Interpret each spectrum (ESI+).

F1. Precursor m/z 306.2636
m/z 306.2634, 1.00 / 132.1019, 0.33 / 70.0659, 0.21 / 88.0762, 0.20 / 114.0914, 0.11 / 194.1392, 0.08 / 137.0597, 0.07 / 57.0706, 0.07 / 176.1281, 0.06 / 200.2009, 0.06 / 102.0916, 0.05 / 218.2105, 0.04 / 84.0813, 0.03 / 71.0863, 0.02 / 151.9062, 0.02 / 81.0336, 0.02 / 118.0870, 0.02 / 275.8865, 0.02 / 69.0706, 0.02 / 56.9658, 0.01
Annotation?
C16H36NO4+; most likely C16H36NO4 as [M]+. No structure assigned. Energy setting: 27.5.
Annotated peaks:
  m/z 57.0706 C4H9+
  m/z 69.0706 C5H9+
  m/z 70.0659 C4H8N+
  m/z 71.0863 C5H11+
  m/z 81.0336 C5H5O+
  m/z 84.0813 C5H10N+
  m/z 88.0762 C4H10NO+
  m/z 102.0916 C5H12NO+
  m/z 114.0914 C6H12NO+
  m/z 118.0870 C5H12NO2+
  m/z 132.1019 C6H14NO2+
  m/z 176.1281 C8H18NO3+
  m/z 194.1392 C8H20NO4+
  m/z 200.2009 C12H26NO+
  m/z 306.2634 C16H36NO4+ precursor
Structure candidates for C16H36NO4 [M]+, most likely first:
  CCCCCCCC[N+](CCO)(CCO)CCOCCO (in silico): 0.20
  none of these: 0.80

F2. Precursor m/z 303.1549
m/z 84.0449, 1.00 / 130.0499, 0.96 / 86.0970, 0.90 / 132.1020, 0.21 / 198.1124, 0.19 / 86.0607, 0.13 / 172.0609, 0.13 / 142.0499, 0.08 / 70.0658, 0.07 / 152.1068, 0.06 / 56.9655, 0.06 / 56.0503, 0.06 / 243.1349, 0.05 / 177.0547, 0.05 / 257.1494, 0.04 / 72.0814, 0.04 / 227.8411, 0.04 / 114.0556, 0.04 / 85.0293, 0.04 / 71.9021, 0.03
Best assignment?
C13H23N2O6+; most likely C13H22N2O6 as [M+H]+. No structure assigned. Energy setting: 27.5.
Annotated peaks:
  m/z 56.0503 C3H6N+
  m/z 70.0658 C4H8N+
  m/z 72.0814 C4H10N+
  m/z 84.0449 C4H6NO+
  m/z 86.0607 C4H8NO+
  m/z 86.0970 C5H12N+
  m/z 130.0499 C5H8NO3+
  m/z 132.1020 C6H14NO2+
  m/z 142.0499 C6H8NO3+
  m/z 152.1068 C9H14NO+
  m/z 172.0609 C7H10NO4+
  m/z 177.0547 C10H9O3+
  m/z 198.1124 C10H16NO3+
  m/z 243.1349 C11H19N2O4+ (loss of C2H4O2)
  m/z 257.1494 C12H21N2O4+ (loss of CH2O2)
Structure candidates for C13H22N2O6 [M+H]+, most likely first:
  CC(=O)NC(CCC(=O)NC(CC(C)C)C(=O)O)C(=O)O (in silico): 0.19
  none of these: 0.81

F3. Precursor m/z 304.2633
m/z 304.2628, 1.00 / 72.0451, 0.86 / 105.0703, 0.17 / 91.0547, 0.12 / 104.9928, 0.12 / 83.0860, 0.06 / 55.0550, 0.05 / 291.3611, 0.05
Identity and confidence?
C20H34NO+; most likely C20H33NO as [M+H]+. No structure assigned. Energy setting: 27.5.
Annotated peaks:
  m/z 55.0550 C4H7+
  m/z 72.0451 C3H6NO+
  m/z 83.0860 C6H11+
  m/z 91.0547 C7H7+
  m/z 105.0703 C8H9+
  m/z 304.2628 C20H34NO+ precursor

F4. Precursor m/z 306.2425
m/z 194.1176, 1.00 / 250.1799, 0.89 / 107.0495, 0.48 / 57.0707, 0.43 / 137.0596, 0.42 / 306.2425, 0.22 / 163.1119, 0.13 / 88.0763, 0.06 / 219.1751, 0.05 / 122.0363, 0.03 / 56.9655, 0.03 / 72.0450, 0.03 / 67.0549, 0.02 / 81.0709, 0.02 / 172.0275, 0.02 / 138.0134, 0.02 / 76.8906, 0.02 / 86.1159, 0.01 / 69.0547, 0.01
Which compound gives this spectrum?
Composition C19H32NO2+; not identified further. Energy setting: 27.5.
Annotated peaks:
  m/z 57.0707 C4H9+
  m/z 88.0763 C4H10NO+
  m/z 107.0495 C7H7O+
  m/z 137.0596 C8H9O2+
  m/z 163.1119 C11H15O+
  m/z 194.1176 C11H16NO2+
  m/z 219.1751 C15H23O+ (loss of C4H9NO)
  m/z 250.1799 C15H24NO2+ (loss of C4H8)
  m/z 306.2425 C19H32NO2+ precursor

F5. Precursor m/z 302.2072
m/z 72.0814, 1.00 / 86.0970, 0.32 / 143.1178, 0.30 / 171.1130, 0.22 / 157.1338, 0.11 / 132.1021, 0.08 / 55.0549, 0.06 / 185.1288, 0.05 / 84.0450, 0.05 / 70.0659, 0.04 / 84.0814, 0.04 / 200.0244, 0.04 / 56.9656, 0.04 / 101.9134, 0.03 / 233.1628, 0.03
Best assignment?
C14H28N3O4+; most likely C14H27N3O4 as [M+H]+. No structure assigned. Energy setting: 27.5.
Annotated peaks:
  m/z 55.0549 C4H7+
  m/z 70.0659 C4H8N+
  m/z 72.0814 C4H10N+
  m/z 84.0450 C4H6NO+
  m/z 84.0814 C5H10N+
  m/z 86.0970 C5H12N+
  m/z 132.1021 C6H14NO2+
  m/z 143.1178 C7H15N2O+
  m/z 157.1338 C8H17N2O+
  m/z 171.1130 C8H15N2O2+
  m/z 185.1288 C9H17N2O2+
Structure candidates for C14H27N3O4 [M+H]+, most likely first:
  Ala-Val-Ile, CCC(C)C(NC(=O)C(NC(=O)C(C)N)C(C)C)C(=O)O: 0.17
  Ala-Val-Leu, CC(C)CC(NC(=O)C(NC(=O)C(C)N)C(C)C)C(=O)O: 0.12
  none of these: 0.71

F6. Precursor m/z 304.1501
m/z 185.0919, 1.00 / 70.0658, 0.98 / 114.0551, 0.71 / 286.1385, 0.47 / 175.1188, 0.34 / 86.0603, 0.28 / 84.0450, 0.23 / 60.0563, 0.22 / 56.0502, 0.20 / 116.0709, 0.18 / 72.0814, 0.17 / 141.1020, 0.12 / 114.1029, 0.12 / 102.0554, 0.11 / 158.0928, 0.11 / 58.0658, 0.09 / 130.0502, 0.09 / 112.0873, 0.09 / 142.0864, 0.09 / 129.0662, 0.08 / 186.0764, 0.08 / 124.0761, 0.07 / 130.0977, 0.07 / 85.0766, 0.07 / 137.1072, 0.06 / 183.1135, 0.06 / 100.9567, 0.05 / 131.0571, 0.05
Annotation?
Level 4: C12H21N3O6 | [M+H]+. Energy setting: 27.5.
Annotated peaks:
  m/z 56.0502 C3H6N+
  m/z 58.0658 C3H8N+
  m/z 70.0658 C4H8N+
  m/z 72.0814 C4H10N+
  m/z 84.0450 C4H6NO+
  m/z 85.0766 C4H9N2+
  m/z 86.0603 C4H8NO+
  m/z 102.0554 C4H8NO2+
  m/z 112.0873 C5H10N3+
  m/z 114.0551 C5H8NO2+
  m/z 114.1029 C5H12N3+
  m/z 116.0709 C5H10NO2+
  m/z 124.0761 C7H10NO+
  m/z 129.0662 C5H9N2O2+
  m/z 130.0502 C5H8NO3+
  m/z 130.0977 C5H12N3O+
  m/z 137.1072 C8H13N2+
  m/z 141.1020 C7H13N2O+
  m/z 142.0864 C7H12NO2+
  m/z 158.0928 C6H12N3O2+
  m/z 183.1135 C9H15N2O2+
  m/z 185.0919 C8H13N2O3+
  m/z 186.0764 C8H12NO4+

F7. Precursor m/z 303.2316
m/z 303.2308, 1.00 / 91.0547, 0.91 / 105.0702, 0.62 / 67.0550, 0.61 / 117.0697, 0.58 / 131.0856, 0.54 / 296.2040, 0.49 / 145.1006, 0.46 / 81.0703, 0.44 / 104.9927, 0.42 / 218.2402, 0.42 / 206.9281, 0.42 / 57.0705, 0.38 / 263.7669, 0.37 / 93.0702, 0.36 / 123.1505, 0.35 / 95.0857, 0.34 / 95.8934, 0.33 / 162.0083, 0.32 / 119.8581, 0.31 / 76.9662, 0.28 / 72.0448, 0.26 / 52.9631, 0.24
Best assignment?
Composition C20H31O2+; not identified further. Energy setting: 27.5.
Annotated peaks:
  m/z 57.0705 C4H9+
  m/z 67.0550 C5H7+
  m/z 81.0703 C6H9+
  m/z 91.0547 C7H7+
  m/z 93.0702 C7H9+
  m/z 95.0857 C7H11+
  m/z 105.0702 C8H9+
  m/z 117.0697 C9H9+
  m/z 131.0856 C10H11+
  m/z 145.1006 C11H13+
  m/z 303.2308 C20H31O2+ precursor

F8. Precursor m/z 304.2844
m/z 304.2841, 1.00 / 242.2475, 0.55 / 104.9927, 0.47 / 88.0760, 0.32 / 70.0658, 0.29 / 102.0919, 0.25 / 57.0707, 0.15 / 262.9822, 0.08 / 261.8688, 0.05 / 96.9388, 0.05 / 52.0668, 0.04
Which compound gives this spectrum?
Composition C17H38NO3+; not identified further. Energy setting: 27.5.
Annotated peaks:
  m/z 57.0707 C4H9+
  m/z 242.2475 C15H32NO+ (loss of C2H6O2)
  m/z 304.2841 C17H38NO3+ precursor

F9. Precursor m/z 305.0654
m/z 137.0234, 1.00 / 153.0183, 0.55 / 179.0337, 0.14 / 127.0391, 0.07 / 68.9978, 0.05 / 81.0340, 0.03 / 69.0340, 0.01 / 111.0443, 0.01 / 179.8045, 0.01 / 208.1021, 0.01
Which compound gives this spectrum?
Level 3: related to the [M+H]+ ion of 3`,4,4`,5,7-Pentahydroxyflavan, Oc1cc(O)c2c(c1)OC(c1ccc(O)c(O)c1)CC2O, with +O -H2 (+13.9793 Da). (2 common, 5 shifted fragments) Formula C15H12O7, [M+H]+. The scaffold is a hypothesis. Energy setting: 27.5.
Annotated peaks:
  m/z 68.9978 C3HO2+
  m/z 81.0340 C5H5O+
  m/z 111.0443 C6H7O2+
  m/z 127.0391 C6H7O3+
  m/z 137.0234 C7H5O3+
  m/z 153.0183 C7H5O4+
  m/z 179.0337 C9H7O4+

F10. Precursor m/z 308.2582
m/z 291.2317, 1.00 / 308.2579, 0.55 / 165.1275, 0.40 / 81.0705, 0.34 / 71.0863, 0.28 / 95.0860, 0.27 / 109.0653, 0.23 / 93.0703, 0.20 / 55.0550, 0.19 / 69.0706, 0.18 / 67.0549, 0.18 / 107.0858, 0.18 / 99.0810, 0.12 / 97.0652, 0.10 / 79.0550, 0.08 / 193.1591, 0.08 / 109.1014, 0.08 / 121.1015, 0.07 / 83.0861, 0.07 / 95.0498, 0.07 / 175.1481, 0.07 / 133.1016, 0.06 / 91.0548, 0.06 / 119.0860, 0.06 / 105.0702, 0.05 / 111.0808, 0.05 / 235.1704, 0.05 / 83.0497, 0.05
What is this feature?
Composition C19H34NO2+; not identified further. Energy setting: 27.5.
Annotated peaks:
  m/z 55.0550 C4H7+
  m/z 67.0549 C5H7+
  m/z 69.0706 C5H9+
  m/z 71.0863 C5H11+
  m/z 79.0550 C6H7+
  m/z 81.0705 C6H9+
  m/z 83.0497 C5H7O+
  m/z 83.0861 C6H11+
  m/z 91.0548 C7H7+
  m/z 93.0703 C7H9+
  m/z 95.0498 C6H7O+
  m/z 95.0860 C7H11+
  m/z 97.0652 C6H9O+
  m/z 99.0810 C6H11O+
  m/z 105.0702 C8H9+
  m/z 107.0858 C8H11+
  m/z 109.0653 C7H9O+
  m/z 109.1014 C8H13+
  m/z 111.0808 C7H11O+
  m/z 119.0860 C9H11+
  m/z 121.1015 C9H13+
  m/z 133.1016 C10H13+
  m/z 165.1275 C11H17O+
  m/z 175.1481 C13H19+
  m/z 193.1591 C13H21O+
  m/z 235.1704 C15H23O2+ (loss of C4H11N)
  m/z 291.2317 C19H31O2+ (loss of NH3)
  m/z 308.2579 C19H34NO2+ precursor

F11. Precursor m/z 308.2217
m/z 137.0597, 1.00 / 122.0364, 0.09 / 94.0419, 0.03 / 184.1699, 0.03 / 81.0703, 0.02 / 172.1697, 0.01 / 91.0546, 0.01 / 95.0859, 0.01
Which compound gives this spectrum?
[M+H]+ of Dihydrocapsaicin (C18H29NO3); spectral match. COc1cc(CNC(=O)CCCCCCC(C)C)ccc1O Could also be n-vanillyldecanamide (CCCCCCCCCC(=O)NCc1ccc(O)c(OC)c1). Energy setting: 27.5.
Annotated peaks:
  m/z 81.0703 C6H9+
  m/z 137.0597 C8H9O2+
  m/z 172.1697 C10H22NO+
  m/z 184.1699 C11H22NO+

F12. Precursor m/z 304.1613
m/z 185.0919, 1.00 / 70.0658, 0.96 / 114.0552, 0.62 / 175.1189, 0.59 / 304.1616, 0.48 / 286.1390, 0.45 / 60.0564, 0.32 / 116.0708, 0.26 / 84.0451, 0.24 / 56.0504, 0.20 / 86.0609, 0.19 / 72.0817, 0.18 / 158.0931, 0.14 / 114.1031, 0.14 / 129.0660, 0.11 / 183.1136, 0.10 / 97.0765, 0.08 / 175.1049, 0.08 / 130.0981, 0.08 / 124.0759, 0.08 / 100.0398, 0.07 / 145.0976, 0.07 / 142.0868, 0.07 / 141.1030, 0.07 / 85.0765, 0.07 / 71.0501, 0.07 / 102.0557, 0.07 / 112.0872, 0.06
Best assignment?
C11H22N5O5+; most likely C11H21N5O5 as [M+H]+. No structure assigned. Likely class: Carboxylic acids and derivatives. Energy setting: 27.5.
Annotated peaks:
  m/z 56.0504 C3H6N+
  m/z 70.0658 C4H8N+
  m/z 71.0501 C4H7O+
  m/z 72.0817 C4H10N+
  m/z 84.0451 C4H6NO+
  m/z 85.0765 C4H9N2+
  m/z 86.0609 C4H8NO+
  m/z 97.0765 C5H9N2+
  m/z 100.0398 C4H6NO2+
  m/z 102.0557 C4H8NO2+
  m/z 112.0872 C5H10N3+
  m/z 114.0552 C5H8NO2+
  m/z 114.1031 C5H12N3+
  m/z 116.0708 C5H10NO2+
  m/z 124.0759 C7H10NO+
  m/z 129.0660 C5H9N2O2+
  m/z 130.0981 C5H12N3O+
  m/z 141.1030 C7H13N2O+
  m/z 142.0868 C7H12NO2+
  m/z 145.0976 C6H13N2O2+
  m/z 158.0931 C6H12N3O2+
  m/z 175.1189 C6H15N4O2+
  m/z 183.1136 C9H15N2O2+
  m/z 185.0919 C8H13N2O3+
  m/z 304.1616 C11H22N5O5+ precursor
Structure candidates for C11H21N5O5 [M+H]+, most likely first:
  gamma-Glutamylarginine, N=C(N)NCCCC(NC(=O)CCC(N)C(=O)O)C(=O)O: 0.14
  N=C(N)NCCCC(NC(CCC(N)=O)C(=O)O)C(=O)O (in silico): 0.11
  none of these: 0.75

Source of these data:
Study organism: Physcomitrium patens
Instrument: Q Exactive
Project: Reference metabolome of Physcomitrium patens, several tissues, redundant spectra removed
